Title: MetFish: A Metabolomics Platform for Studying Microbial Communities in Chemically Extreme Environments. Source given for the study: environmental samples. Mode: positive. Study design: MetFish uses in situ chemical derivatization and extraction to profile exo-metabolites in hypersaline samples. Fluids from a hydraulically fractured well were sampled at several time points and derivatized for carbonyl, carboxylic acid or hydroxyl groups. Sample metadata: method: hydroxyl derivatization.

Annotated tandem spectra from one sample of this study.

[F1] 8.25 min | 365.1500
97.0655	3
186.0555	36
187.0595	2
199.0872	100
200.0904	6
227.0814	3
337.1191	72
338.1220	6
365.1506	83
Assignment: Ion C21H21N2O4+, likely [M+H]+ of C21H20N2O4; structure open. Class: Benzene and substituted derivatives.
Peaks: 186.0555 C11H8NO2+; 199.0872 C12H11N2O+; 337.1191 C19H17N2O4+ (loss of C2H4); 365.1506 C21H21N2O4+ (precursor)

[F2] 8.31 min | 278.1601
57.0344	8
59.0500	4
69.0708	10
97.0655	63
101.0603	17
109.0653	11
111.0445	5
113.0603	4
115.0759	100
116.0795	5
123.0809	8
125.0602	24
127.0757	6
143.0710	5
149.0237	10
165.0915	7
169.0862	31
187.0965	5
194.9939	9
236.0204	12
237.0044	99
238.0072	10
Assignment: Ion C12H24NO6+, likely [M+NH4]+ of C12H20O6; structure open.
Peaks: 57.0344 C3H5O+; 59.0500 C3H7O+; 69.0708 C5H9+; 97.0655 C6H9O+; 101.0603 C5H9O2+; 109.0653 C7H9O+; 111.0445 C6H7O2+; 115.0759 C6H11O2+; 123.0809 C8H11O+; 125.0602 C7H9O2+; 127.0757 C7H11O2+; 143.0710 C7H11O3+; 149.0237 C8H5O3+; 165.0915 C10H13O2+; 169.0862 C9H13O3+

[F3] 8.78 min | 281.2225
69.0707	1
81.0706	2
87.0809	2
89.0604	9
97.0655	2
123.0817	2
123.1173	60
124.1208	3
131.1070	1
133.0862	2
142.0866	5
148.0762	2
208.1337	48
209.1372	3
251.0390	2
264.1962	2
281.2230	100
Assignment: Composition C16H29N2O2+; not identified further.
Structure candidates for C16H28N2O2 [M+H]+, most likely first: CC(C)C1CC(=O)N(C2CC(C)(C)NC(C)(C)C2)C1=O, p=0.14; CCCC1CC(=O)N(C2CC(C)(C)NC(C)(C)C2)C1=O, p=0.08; something else, p=0.78
Peaks: 123.1173 C9H15+; 142.0866 C7H12NO2+; 208.1337 C12H18NO2+ (loss of C4H11N); 281.2230 C16H29N2O2+ (precursor)

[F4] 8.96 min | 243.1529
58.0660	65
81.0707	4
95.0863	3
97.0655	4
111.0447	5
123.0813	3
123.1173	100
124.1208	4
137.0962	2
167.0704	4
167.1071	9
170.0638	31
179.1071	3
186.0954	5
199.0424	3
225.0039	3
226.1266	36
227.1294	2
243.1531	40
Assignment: Ion C12H23N2OS+, likely [M+H]+ of C12H22N2OS; structure open.
Peaks: 58.0660 C3H8N+; 123.1173 C9H15+; 170.0638 C8H12NOS+ (loss of C4H11N); 186.0954 C9H16NOS+ (loss of C3H7N); 226.1266 C12H20NOS+ (loss of NH3); 243.1531 C12H23N2OS+ (precursor)

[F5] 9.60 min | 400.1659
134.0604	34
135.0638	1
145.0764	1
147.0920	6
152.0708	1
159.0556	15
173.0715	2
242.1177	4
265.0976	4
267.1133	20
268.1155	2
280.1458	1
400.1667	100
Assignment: Ion C24H22N3O3+, likely [M+H]+ of C24H21N3O3; structure open.
Peaks: 134.0604 C8H8NO+; 145.0764 C9H9N2+; 147.0920 C9H11N2+; 159.0556 C9H7N2O+; 173.0715 C10H9N2O+; 265.0976 C16H13N2O2+; 267.1133 C16H15N2O2+; 400.1667 C24H22N3O3+ (precursor)

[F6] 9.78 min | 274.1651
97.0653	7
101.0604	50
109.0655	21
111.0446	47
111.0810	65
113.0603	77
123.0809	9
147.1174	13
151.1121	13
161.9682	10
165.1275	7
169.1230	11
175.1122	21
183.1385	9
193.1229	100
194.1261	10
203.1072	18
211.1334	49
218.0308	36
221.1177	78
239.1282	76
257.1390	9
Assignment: Composition C13H24NO5+; not identified further.
Peaks: 97.0653 C6H9O+; 101.0604 C5H9O2+; 109.0655 C7H9O+; 111.0446 C6H7O2+; 111.0810 C7H11O+; 113.0603 C6H9O2+; 123.0809 C8H11O+; 147.1174 C11H15+; 151.1121 C10H15O+; 165.1275 C11H17O+; 169.1230 C10H17O2+; 175.1122 C12H15O+ (loss of CH9NO4); 183.1385 C11H19O2+ (loss of C2H5NO3); 193.1229 C12H17O2+ (loss of CH7NO3); 203.1072 C13H15O2+ (loss of H9NO3); 211.1334 C12H19O3+ (loss of CH5NO2); 221.1177 C13H17O3+ (loss of 2 H2O + NH3); 239.1282 C13H19O4+ (loss of H2O + NH3); 257.1390 C13H21O5+ (loss of NH3)

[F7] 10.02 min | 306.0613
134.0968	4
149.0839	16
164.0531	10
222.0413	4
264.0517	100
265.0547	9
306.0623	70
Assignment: Formula only (level 4): C14H11NO7, [M+H]+.
Peaks: 222.0413 C10H8NO5+ (loss of C4H4O2); 264.0517 C12H10NO6+ (loss of C2H2O); 306.0623 C14H12NO7+ (precursor)

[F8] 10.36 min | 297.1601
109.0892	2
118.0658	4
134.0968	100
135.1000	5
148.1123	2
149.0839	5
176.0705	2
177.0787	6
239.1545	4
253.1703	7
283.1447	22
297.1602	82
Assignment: Composition C18H21N2O2+; not identified further.
Peaks: 134.0968 C9H12N+; 283.1447 C17H19N2O2+ (loss of CH2); 297.1602 C18H21N2O2+ (precursor)

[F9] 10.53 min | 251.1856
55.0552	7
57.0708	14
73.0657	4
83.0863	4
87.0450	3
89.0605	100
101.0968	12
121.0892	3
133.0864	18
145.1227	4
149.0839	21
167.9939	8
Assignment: Level 2: Tetraethyleneglycol monobutyl ether | C12H26O5 | [M+H]+ | CCCCOCCOCCOCCOCCO Regioisomers cannot be ruled out by MS2.
Peaks: 55.0552 C4H7+; 57.0708 C4H9+ (*CCCC); 73.0657 C4H9O+ (*OCCCC); 83.0863 C6H11+; 87.0450 C4H7O2+; 89.0605 C4H9O2+ (*CCOCCO); 101.0968 C6H13O+ (*CCOCCCC); 133.0864 C6H13O3+ (*CCOCCOCCO); 145.1227 C8H17O2+ (*CCOCCOCCCC)

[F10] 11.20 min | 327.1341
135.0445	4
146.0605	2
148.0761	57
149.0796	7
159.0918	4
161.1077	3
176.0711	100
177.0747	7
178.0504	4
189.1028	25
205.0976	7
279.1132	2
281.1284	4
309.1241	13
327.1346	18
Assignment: Ion C18H19N2O4+, likely [M+H]+ of C18H18N2O4; structure open.
Peaks: 148.0761 C9H10NO+; 159.0918 C10H11N2+; 176.0711 C10H10NO2+; 189.1028 C11H13N2O+; 205.0976 C11H13N2O2+; 309.1241 C18H17N2O3+ (loss of H2O); 327.1346 C18H19N2O4+ (precursor)

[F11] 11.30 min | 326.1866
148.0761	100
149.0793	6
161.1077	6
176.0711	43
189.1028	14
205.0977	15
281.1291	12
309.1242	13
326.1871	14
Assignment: Ion C19H24N3O2+, likely [M+H]+ of C19H23N3O2; structure open.
Peaks: 148.0761 C9H10NO+; 161.1077 C10H13N2+; 176.0711 C10H10NO2+; 189.1028 C11H13N2O+; 205.0977 C11H13N2O2+; 281.1291 C17H17N2O2+ (loss of C2H7N); 326.1871 C19H24N3O2+ (precursor)

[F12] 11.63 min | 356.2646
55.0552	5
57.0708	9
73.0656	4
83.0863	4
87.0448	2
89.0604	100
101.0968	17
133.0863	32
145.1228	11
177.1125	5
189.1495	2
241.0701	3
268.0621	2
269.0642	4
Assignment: Ion C16H38NO7+, likely [M+NH4]+ of C16H34O7; structure open. Class: Organooxygen compounds.
Structure candidates for C16H34O7 [M+NH4]+, most likely first: CCCCOCCOCCOCCOCCOCCOCCO, p=0.54; something else, p=0.46
Peaks: 55.0552 C4H7+; 57.0708 C4H9+; 83.0863 C6H11+; 89.0604 C4H9O2+; 101.0968 C6H13O+; 133.0863 C6H13O3+; 145.1228 C8H17O2+; 177.1125 C8H17O4+

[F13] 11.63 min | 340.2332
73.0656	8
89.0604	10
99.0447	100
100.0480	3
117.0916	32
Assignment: Ion C15H34NO7+, likely [M+NH4]+ of C15H30O7; structure open.
Structure candidates for C15H30O7 [M+NH4]+, most likely first: CCOCCOCCOCCC(=O)OCCOCCOCC (in silico), p=0.13; CCOCCOCCOCCOCCOCCC(=O)OCC, p=0.10; CCOCCOCCOCCOCCOCCOCC1CO1, p=0.10; something else, p=0.67
Peaks: 73.0656 C4H9O+; 89.0604 C4H9O2+; 99.0447 C5H7O2+; 117.0916 C6H13O2+

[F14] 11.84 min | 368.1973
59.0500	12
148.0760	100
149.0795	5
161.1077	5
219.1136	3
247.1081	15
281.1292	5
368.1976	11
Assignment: Composition C21H26N3O3+; not identified further.
Peaks: 59.0500 C3H7O+; 148.0760 C9H10NO+; 161.1077 C10H13N2+; 247.1081 C13H15N2O3+; 281.1292 C17H17N2O2+ (loss of C4H9NO); 368.1976 C21H26N3O3+ (precursor)

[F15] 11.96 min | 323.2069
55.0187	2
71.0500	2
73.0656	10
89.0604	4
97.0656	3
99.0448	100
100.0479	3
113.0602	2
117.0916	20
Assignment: Ion C15H31O7+, likely [M+H]+ of C15H30O7; structure open.
Structure candidates for C15H30O7 [M+H]+, most likely first: CCOCCOCCOCCC(=O)OCCOCCOCC (in silico), p=0.16; something else, p=0.84
Peaks: 73.0656 C4H9O+; 89.0604 C4H9O2+; 99.0448 C5H7O2+; 117.0916 C6H13O2+

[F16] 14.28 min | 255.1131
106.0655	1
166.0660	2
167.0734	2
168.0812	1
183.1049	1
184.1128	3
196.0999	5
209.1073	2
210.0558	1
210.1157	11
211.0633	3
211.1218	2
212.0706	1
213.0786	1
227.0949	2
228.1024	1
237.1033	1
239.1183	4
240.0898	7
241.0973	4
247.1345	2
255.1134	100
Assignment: Composition C15H15N2O2+; not identified further.
Structure candidates for C15H14N2O2 [M+H]+, most likely first: C[N+](C)=C1C=CC(=Nc2ccc(C(=O)[O-])cc2)C=C1 (in silico), p=0.09; C[N+](C)=C1C=CC(=Nc2cccc(C(=O)[O-])c2)C=C1 (in silico), p=0.05; something else, p=0.86
Peaks: 106.0655 C7H8N+; 166.0660 C12H8N+ (loss of C3H7NO2); 167.0734 C12H9N+•; 168.0812 C12H10N+ (loss of C3H5NO2); 183.1049 C13H13N+•; 184.1128 C13H14N+ (loss of C2HNO2); 196.0999 C13H12N2+•; 210.0558 C13H8NO2+ (loss of C2H7N); 210.1157 C14H14N2+•; 211.0633 C13H9NO2+•; 227.0949 C14H13NO2+•; 228.1024 C14H14NO2+ (loss of HCN); 237.1033 C15H13N2O+ (loss of H2O); 240.0898 C14H12N2O2+•; 255.1134 C15H15N2O2+ (precursor)

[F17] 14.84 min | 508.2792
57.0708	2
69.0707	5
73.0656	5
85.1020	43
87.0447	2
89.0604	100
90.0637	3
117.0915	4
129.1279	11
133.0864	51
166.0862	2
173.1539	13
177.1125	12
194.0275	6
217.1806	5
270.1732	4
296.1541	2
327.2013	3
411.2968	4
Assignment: Ion C20H46NO11S+, likely [M+NH4]+ of C20H42O11S; structure open.
Structure candidates for C20H42O11S [M+NH4]+, most likely first: CCCCCCOCCOCCOCCOCCOCCOCCOCCOS(=O)(=O)O (in silico), p=0.17; something else, p=0.83
Peaks: 69.0707 C5H9+; 73.0656 C4H9O+; 85.1020 C6H13+; 89.0604 C4H9O2+; 117.0915 C6H13O2+; 129.1279 C8H17O+; 133.0864 C6H13O3+; 173.1539 C10H21O2+; 177.1125 C8H17O4+; 194.0275 C9H8NO2S+; 217.1806 C12H25O3+; 411.2968 C20H43O8+ (loss of H3NO3S)

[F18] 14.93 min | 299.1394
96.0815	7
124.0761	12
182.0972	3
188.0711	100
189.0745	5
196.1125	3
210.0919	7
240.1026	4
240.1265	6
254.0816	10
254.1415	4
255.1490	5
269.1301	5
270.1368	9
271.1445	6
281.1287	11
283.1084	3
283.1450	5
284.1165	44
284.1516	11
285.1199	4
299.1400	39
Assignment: Ion C17H19N2O3+, likely [M+H]+ of C17H18N2O3; structure open.
Peaks: 96.0815 C6H10N+; 124.0761 C7H10NO+; 188.0711 C11H10NO2+; 210.0919 C14H12NO+ (loss of C3H7NO2); 254.0816 C15H12NO3+ (loss of C2H7N); 269.1301 C16H17N2O2+ (loss of CH2O); 284.1165 C16H16N2O3+•; 299.1400 C17H19N2O3+ (precursor)

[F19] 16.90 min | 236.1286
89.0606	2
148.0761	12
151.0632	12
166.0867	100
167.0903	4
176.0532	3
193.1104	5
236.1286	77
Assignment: Ion C13H18NO3+, likely [M+H]+ of C13H17NO3; structure open.
Structure candidates for C13H17NO3 [M+H]+, most likely first: CN(C)c1ccc(C(=O)OCC=CCO)cc1 (in silico), p=0.09; CC(=O)C(C)OC(=O)c1ccc(N(C)C)cc1 (in silico), p=0.03; something else, p=0.88
Peaks: 148.0761 C9H10NO+ (loss of C4H8O2); 151.0632 C8H9NO2+•; 166.0867 C9H12NO2+ (loss of C4H6O); 236.1286 C13H18NO3+ (precursor)

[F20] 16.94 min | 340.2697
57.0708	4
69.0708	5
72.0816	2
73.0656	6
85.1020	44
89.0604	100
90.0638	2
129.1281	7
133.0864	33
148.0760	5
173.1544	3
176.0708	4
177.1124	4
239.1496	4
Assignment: Ion C16H38NO6+, likely [M+NH4]+ of C16H34O6; structure open. Class: Organooxygen compounds.
Structure candidates for C16H34O6 [M+NH4]+, most likely first: 2-[2-[2-[2-(2-hexoxyethoxy)ethoxy]ethoxy]ethoxy]ethanol, CCCCCCOCCOCCOCCOCCOCCO, p=0.30; CC(C)CCCOCCOCCOCCOCCOCCO, p=0.12; CCC(C)CCOCCOCCOCCOCCOCCO, p=0.11; something else, p=0.47
Peaks: 69.0708 C5H9+; 73.0656 C4H9O+; 85.1020 C6H13+; 89.0604 C4H9O2+; 129.1281 C8H17O+; 133.0864 C6H13O3+

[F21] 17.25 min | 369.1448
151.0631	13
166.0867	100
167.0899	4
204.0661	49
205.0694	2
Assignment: Formula C20H20N2O5 ([M+H]+), rings plus double bonds: 12. No structure assigned.
Peaks: 151.0631 C8H9NO2+•; 166.0867 C9H12NO2+; 204.0661 C11H10NO3+

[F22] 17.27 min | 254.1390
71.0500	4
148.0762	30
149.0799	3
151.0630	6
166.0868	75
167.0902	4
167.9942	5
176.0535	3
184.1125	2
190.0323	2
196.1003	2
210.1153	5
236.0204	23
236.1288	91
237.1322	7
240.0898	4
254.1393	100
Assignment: Ion C13H20NO4+, likely [M+H]+ of C13H19NO4; structure open.
Peaks: 71.0500 C4H7O+; 148.0762 C9H10NO+; 166.0868 C9H12NO2+ (loss of C4H8O2); 236.1288 C13H18NO3+ (loss of H2O); 254.1393 C13H20NO4+ (precursor)

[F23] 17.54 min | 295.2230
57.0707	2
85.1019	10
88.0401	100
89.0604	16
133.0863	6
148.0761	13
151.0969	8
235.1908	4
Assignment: Composition C13H31N2O5+; not identified further. This ion alone may not settle the call.
Peaks: 85.1019 C6H13+; 88.0401 C3H6NO2+; 89.0604 C4H9O2+; 133.0863 C6H13O3+; 148.0761 C9H10NO+; 151.0969 C6H15O4+

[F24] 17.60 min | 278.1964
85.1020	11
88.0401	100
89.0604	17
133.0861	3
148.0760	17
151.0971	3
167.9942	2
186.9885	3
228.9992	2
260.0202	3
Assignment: Composition C13H28NO5+; not identified further.
Peaks: 85.1020 C6H13+; 88.0401 C3H6NO2+; 89.0604 C4H9O2+; 148.0760 C9H10NO+

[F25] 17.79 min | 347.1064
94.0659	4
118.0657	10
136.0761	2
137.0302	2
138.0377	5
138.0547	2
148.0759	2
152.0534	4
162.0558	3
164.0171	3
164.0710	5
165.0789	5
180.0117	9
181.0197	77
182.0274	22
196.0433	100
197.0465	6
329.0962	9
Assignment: Ion C17H19N2O4S+, likely [M+H]+ of C17H18N2O4S; structure open.
Peaks: 94.0659 C6H8N+; 118.0657 C8H8N+; 138.0377 C7H8NS+; 164.0710 C9H10NO2+; 180.0117 C8H6NO2S+; 181.0197 C8H7NO2S+•; 182.0274 C8H8NO2S+; 196.0433 C9H10NO2S+; 329.0962 C17H17N2O3S+ (loss of H2O)
